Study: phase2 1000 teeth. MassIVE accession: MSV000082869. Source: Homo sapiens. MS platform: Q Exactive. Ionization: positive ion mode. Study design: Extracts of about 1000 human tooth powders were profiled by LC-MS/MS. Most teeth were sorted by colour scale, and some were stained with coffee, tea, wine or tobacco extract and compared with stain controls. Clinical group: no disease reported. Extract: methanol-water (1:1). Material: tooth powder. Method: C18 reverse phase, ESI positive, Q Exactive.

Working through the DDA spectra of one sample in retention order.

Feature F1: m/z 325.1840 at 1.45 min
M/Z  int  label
86.096  10
98.059  174  C5H8NO+
126.054  195  C6H8NO2+
129.101  1000  C6H13N2O+
151.085  11
153.101  142  C8H13N2O+
169.096  190  C8H13N2O2+
169.132  14
179.080  118  C9H11N2O2+
197.090  280  C9H13N2O3+
197.127  12
210.122  69  C10H16N3O2+
226.153  30
254.111  97  C11H16N3O4+ (loss of C4H9N)
307.173  72  C15H23N4O3+ (loss of H2O)
325.184  36  C15H25N4O4+ (precursor)
What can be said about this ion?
Likely formula C15H24N4O4 ([M+H]+, ion C15H25N4O4+). Class: Carboxylic acids and derivatives. (p = 0.91).
Structure candidates for C15H24N4O4 [M+H]+, most likely first: 0.16 CC(NC(=O)C1CCCN1C=O)C(=O)NCC(=O)N1CCCC1 (in silico) | 0.84 something else

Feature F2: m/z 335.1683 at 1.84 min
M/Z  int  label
84.080  48  C5H10N+
86.059  41  C4H8NO+
86.096  93  C5H12N+
98.059  42  C5H8NO+
102.091  53  C5H12NO+
120.080  220  C8H10N+
127.085  53  C6H11N2O+
129.101  80  C6H13N2O+
139.085  75  C7H11N2O+
151.085  115  C8H11N2O+
179.080  201  C9H11N2O2+
181.095  111  C9H13N2O2+
207.075  136  C10H11N2O3+
208.106  459  C10H14N3O2+
209.090  62  C10H13N2O3+
210.122  234  C10H16N3O2+
236.101  551  C11H14N3O3+ (loss of C5H9NO)
335.168  1000  C16H23N4O4+ (precursor)
Annotation?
Likely formula C16H22N4O4 ([M+H]+, ion C16H23N4O4+). (p = 0.78)

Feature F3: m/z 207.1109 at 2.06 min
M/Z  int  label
105.069  121  C8H9+
112.075  334  C6H10NO+ (loss of C5H5NO)
118.064  52  C8H8N+ (loss of C3H7NO2)
119.067  120
120.080  18  C8H10N+ (loss of C3H5NO2)
122.095  160  C8H12N+ (loss of C3H3NO2)
140.069  57  C7H10NO2+ (loss of C4H5N)
147.089  13
148.074  14  C9H10NO+ (loss of C2H5NO)
161.069  16  C9H9N2O+ (loss of C2H6O)
162.090  30  C10H12NO+ (loss of CH3NO)
165.064  24  C8H9N2O2+ (loss of C3H6)
165.101  39  C9H13N2O+ (loss of C2H2O)
179.116  128  C10H15N2O+ (loss of CO)
189.093  20
190.085  19  C11H12NO2+ (loss of NH3)
192.088  16
207.111  1000  C11H15N2O2+ (precursor)
What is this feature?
Ion formula C11H15N2O2+; adduct and structure open. (p = 0.97)

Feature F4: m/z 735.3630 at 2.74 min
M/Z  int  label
84.080  135  C5H10N+
86.096  263  C5H12N+
110.070  111  C5H8N3+
120.080  1000  C8H10N+
127.085  113  C6H11N2O+
129.101  64  C6H13N2O+
136.074  209  C8H10NO+
169.132  279  C9H17N2O+
197.127  328  C10H17N2O2+
217.132  360  C13H17N2O+
245.111  428  C10H17N2O5+
245.129  226
344.194  165  C19H26N3O3+
392.193  221  C23H26N3O3+
408.152  57  C22H22N3O5+
463.265  132  C26H39O7+
491.262  247  C28H35N4O4+
735.369  415  C38H51N6O9+ (precursor)
Annotation?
Likely formula C38H50N6O9 ([M+H]+, ion C38H51N6O9+). Class: Carboxylic acids and derivatives. (p = 0.97).
Structure candidates for C38H50N6O9 [M+H]+, most likely first: 0.18 CC(C)C(N)C(=O)N1CCCC1C(=O)NC(Cc1ccccc1)C(=O)NC(Cc1ccccc1)C(=O)N1CCCC1C(=O)NC(CCC(=O)O)C(=O)O (in silico) | 0.82 something else

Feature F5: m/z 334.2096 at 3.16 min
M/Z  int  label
80.049  27  C5H6N+
97.063  22
110.070  335  C5H8N3+
111.078  175
120.080  22  C8H10N+
164.081  9
165.088  16
178.096  24  C9H12N3O+
182.127  5
204.149  6
225.147  13
248.137  11
249.145  425  C13H19N3O2+•
250.153  28  C13H20N3O2+ (loss of C5H8O)
334.209  1000  C18H28N3O3+ (precursor)
What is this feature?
Best formula C18H27N3O3 as [M+H]+; not identified further.

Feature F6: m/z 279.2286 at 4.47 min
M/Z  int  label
81.069  736  C6H9+
85.101  183  C6H13+
93.069  160  C7H9+
95.085  803  C7H11+
99.080  208  C6H11O+
107.085  186  C8H11+
109.100  352  C8H13+
113.095  248
121.100  181  C9H13+
123.116  175  C9H15+
133.100  166  C10H13+
135.116  151  C10H15+
137.131  155  C10H17+
147.116  199  C11H15+
149.022  187
243.208  121  C18H27+ (loss of 2 H2O)
261.218  170  C18H29O+ (loss of H2O)
279.229  1000  C18H31O2+ (precursor)
Identity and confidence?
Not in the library, but it fragments like FA 20:2 offset by -30.0470 = -C2H6. 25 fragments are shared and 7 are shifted. So [M+H]+ of C18H30O2. Treat the relationship as a lead only.

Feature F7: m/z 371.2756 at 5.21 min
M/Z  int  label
81.069  502  C6H9+
83.085  317  C6H11+
93.069  331  C7H9+
95.085  597  C7H11+
107.085  362  C8H11+
109.100  397  C8H13+
121.100  341  C9H13+
123.116  200  C9H15+
135.116  501  C10H15+
149.131  174  C11H17+
153.126  884  C10H17O+
183.136  209  C11H19O2+
233.225  216
243.208  179
251.234  196
261.219  315  C18H29O+
279.229  913  C18H31O2+ (loss of C3H8O3)
353.266  1000  C21H37O4+ (loss of H2O)
What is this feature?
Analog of MG 18:2; mass difference +15.9949, +O. (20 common, 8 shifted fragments) So [M+H]+ of C21H38O5. Treat the relationship as a lead only.

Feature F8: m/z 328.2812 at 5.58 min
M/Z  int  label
81.069  184  C6H9+
83.085  165  C6H11+
86.059  138
93.069  104  C7H9+
95.085  266  C7H11+
97.100  90  C7H13+
107.085  127  C8H11+
109.100  212  C8H13+
121.100  131  C9H13+
123.116  289  C9H15+
132.101  122
135.116  193  C10H15+
153.126  249  C10H17O+
261.219  153  C18H29O+ (loss of CH9NO2)
275.234  88  C19H31O+ (loss of 2 H2O + NH3)
279.229  1000  C18H31O2+ (loss of CH7NO)
293.244  428  C19H33O2+ (loss of H2O + NH3)
311.256  137  C19H35O3+ (loss of NH3)
What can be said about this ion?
Ion formula C19H38NO3+; adduct and structure open. Class: Fatty Acyls. (p = 1.00)

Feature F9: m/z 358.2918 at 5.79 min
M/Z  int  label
76.039  291
81.069  50  C6H9+
83.085  44  C6H11+
85.101  30  C6H13+
95.085  66  C7H11+
97.100  43  C7H13+
102.054  404  C4H8NO2+
107.084  16
109.100  48  C8H13+
111.116  19
120.064  1000  C4H10NO3+
121.100  39
123.116  24  C9H15+
135.115  38
247.240  28
265.250  17
294.277  16  C19H36NO+ (loss of CH2O2 + H2O)
340.282  116  C20H38NO3+ (loss of H2O)
What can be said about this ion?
C20H39NO4, [M+H]+: Thr-C16:0 or an isomer (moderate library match). CCCCCCCCCCCCCCCC(=O)NC(C(=O)O)C(C)O Chain, branch and double-bond positions are not determined.

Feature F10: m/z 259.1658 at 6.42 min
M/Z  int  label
157.100  5
161.095  15
175.110  32  C12H15O+ (loss of C5H8O)
185.094  11
188.081  115  C12H12O2+•
203.105  452  C13H15O2+ (loss of C4H8)
259.167  1000  C17H23O2+ (precursor)
Which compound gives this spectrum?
Ion formula C17H23O2+; adduct and structure open. Possibly formed in the source. (p = 0.99)

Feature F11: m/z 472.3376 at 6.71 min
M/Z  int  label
164.105  19
190.121  51  C12H16NO+
202.121  32
203.128  35
216.137  223  C14H18NO+
217.144  17
229.144  35
258.183  35
259.191  14
315.217  15
316.188  19
340.224  108  C22H30NO2+
356.255  20
358.235  1000  C22H32NO3+
359.242  191  C22H33NO3+•
374.266  28
454.326  17
472.338  580  C29H46NO4+ (precursor)
What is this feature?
Ion formula probably C29H46NO4+. (p = 0.65)

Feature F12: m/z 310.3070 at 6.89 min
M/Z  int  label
81.069  248  C6H9+
83.085  443  C6H11+
95.085  278  C7H11+
97.100  376  C7H13+
100.075  123  C5H10NO+
107.085  110  C8H11+
109.100  229  C8H13+
111.079  103  C7H11O+
111.116  197  C8H15+
114.090  118  C6H12NO+
121.100  211  C9H13+
123.116  107  C9H15+
128.106  119  C7H14NO+
135.116  172  C10H15+
149.131  161  C11H17+
275.271  292  C20H35+ (loss of H2O + NH3)
293.281  301  C20H37O+ (loss of NH3)
310.308  1000  C20H40NO+ (precursor)
What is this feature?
Ion formula C20H40NO+; adduct and structure open. (p = 1.00)

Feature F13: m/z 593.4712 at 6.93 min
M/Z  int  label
81.069  915  C6H9+
83.085  255  C6H11+
89.059  259
93.069  329  C7H9+
95.085  1000  C7H11+
97.100  269  C7H13+
107.085  359  C8H11+
109.100  610  C8H13+
121.100  412  C9H13+
123.116  285  C9H15+
139.110  346  C9H15O+
147.116  232  C11H15+
173.116  229  C9H17O3+
277.213  226  C18H29O2+
279.230  398  C18H31O2+
557.451  485  C36H61O4+ (loss of 2 H2O)
575.463  245  C36H63O5+ (loss of H2O)
593.466  339  C36H65O6+ (precursor)
What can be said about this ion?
Ion formula probably C36H65O6+. (p = 0.78)

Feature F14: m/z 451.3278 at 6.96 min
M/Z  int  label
81.069  47  C6H9+
83.085  24
93.069  17
95.085  60  C7H11+
97.100  22
107.085  22
109.100  44  C8H13+
121.100  33
123.116  25
135.115  28
149.131  23
182.082  41
195.090  23
196.168  17
405.323  1000  C28H41N2+ (loss of CH2O2)
415.353  19
433.318  961  C29H41N2O+ (loss of H2O)
451.329  630  C29H43N2O2+ (precursor)
What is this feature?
Likely formula C29H42N2O2 ([M+H]+, ion C29H43N2O2+). (p = 0.94).
Structure candidates for C29H42N2O2 [M+H]+, most likely first: 0.13 O=C(O)CCCCCCCCCCCCCCCCCc1nccc2c1[nH]c1ccccc12 (in silico) | 0.87 something else

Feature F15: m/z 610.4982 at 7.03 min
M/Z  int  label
79.054  139  C6H7+
81.069  456  C6H9+
83.085  138  C6H11+
93.069  245  C7H9+
95.085  451  C7H11+
97.100  151  C7H13+
107.085  173  C8H11+
109.100  332  C8H13+
119.085  171  C9H11+
121.100  262  C9H13+
133.100  160  C10H13+
135.116  184  C10H15+
151.110  155  C10H15O+
161.131  216  C12H17+
189.111  147  C9H17O4+
277.214  1000  C18H29O2+
279.229  185  C18H31O2+
295.224  475  C18H31O3+
Best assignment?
Likely formula C36H64O6 ([M+NH4]+, ion C36H68NO6+). (p = 0.76)

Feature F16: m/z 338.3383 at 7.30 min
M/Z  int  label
81.069  480  C6H9+
83.085  772  C6H11+
95.085  532  C7H11+
97.064  211  C6H9O+
97.100  794  C7H13+
100.075  257  C5H10NO+
107.084  236  C8H11+
109.100  374  C8H13+
111.079  232  C7H11O+
111.116  364  C8H15+
114.090  266  C6H12NO+
121.100  365  C9H13+
123.116  200  C9H15+
135.115  427  C10H15+
149.131  315  C11H17+
303.301  410  C22H39+ (loss of H2O + NH3)
321.312  464  C22H41O+ (loss of NH3)
338.338  1000  C22H44NO+ (precursor)
Annotation?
Ion formula C22H44NO+; adduct and structure open. Class: Fatty Acyls. Possibly formed in the source. (p = 1.00)

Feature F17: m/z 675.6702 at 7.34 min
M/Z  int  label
81.069  123  C6H9+
83.085  190  C6H11+
85.101  50  C6H13+
93.069  30
95.085  135  C7H11+
97.100  177  C7H13+
100.075  65  C5H10NO+
109.100  99  C8H13+
111.079  69  C7H11O+
111.116  71  C8H15+
114.090  51  C6H12NO+
121.100  91  C9H13+
123.116  31
135.115  117  C10H15+
149.131  52  C11H17+
303.301  201  C22H39+
321.313  280  C22H41O+
338.339  1000  C22H44NO+
What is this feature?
Ion formula C44H87N2O2+; adduct and structure open. Class: Fatty Acyls. (p = 0.99)

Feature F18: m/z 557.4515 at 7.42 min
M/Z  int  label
81.069  206  C6H9+
83.085  77  C6H11+
93.069  87  C7H9+
95.085  222  C7H11+
105.069  87  C8H9+
107.085  70  C8H11+
109.100  154  C8H13+
119.084  129  C9H11+
121.100  90  C9H13+
123.116  80  C9H15+
133.100  96  C10H13+
135.116  74  C10H15+
145.100  66  C11H13+
147.115  94  C11H15+
161.132  79  C12H17+
173.131  72  C13H17+
539.440  92  C36H59O3+ (loss of H2O)
557.451  1000  C36H61O4+ (precursor)
Best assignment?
Ion formula probably C36H61O4+. (p = 0.70)

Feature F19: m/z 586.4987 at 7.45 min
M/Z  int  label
81.069  472  C6H9+
93.069  282  C7H9+
95.085  341  C7H11+
107.085  197  C8H11+
109.100  525  C8H13+
111.079  173  C7H11O+
121.100  261  C9H13+
133.100  246  C10H13+
135.116  279  C10H15+
149.132  387  C11H17+
155.105  248  C9H15O2+
159.116  251  C12H15+
173.116  738  C9H17O3+
177.126  188  C12H17O+
195.136  732  C12H19O2+
213.146  425  C12H21O3+
277.214  1000  C18H29O2+
295.224  770  C18H31O3+
Annotation?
Likely formula C34H64O6 ([M+NH4]+, ion C34H68NO6+). Class: Fatty Acyls. (p = 0.89)

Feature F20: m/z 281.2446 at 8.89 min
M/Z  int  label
81.069  731  C6H9+
83.085  883  C6H11+
93.069  260  C7H9+
95.085  796  C7H11+
97.100  1000  C7H13+
105.069  295  C8H9+
107.085  305  C8H11+
109.100  474  C8H13+
111.116  452  C8H15+
119.085  398  C9H11+
133.100  407  C10H13+
135.116  277  C10H15+
147.115  499  C11H15+
161.131  373
165.126  238  C11H17O+
175.147  325
245.224  742  C18H29+ (loss of 2 H2O)
263.234  337  C18H31O+ (loss of H2O)
What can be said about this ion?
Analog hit: 16-hydroxypalmitic acid | O=C(O)CCCCCCCCCCCCCCCO | [M+H-H2O]+ | delta +26.0157 | +C2H2. (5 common, 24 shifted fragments) That gives C18H33O2+. Probably C2H2 more (two carbons and a double bond); the site is not known.
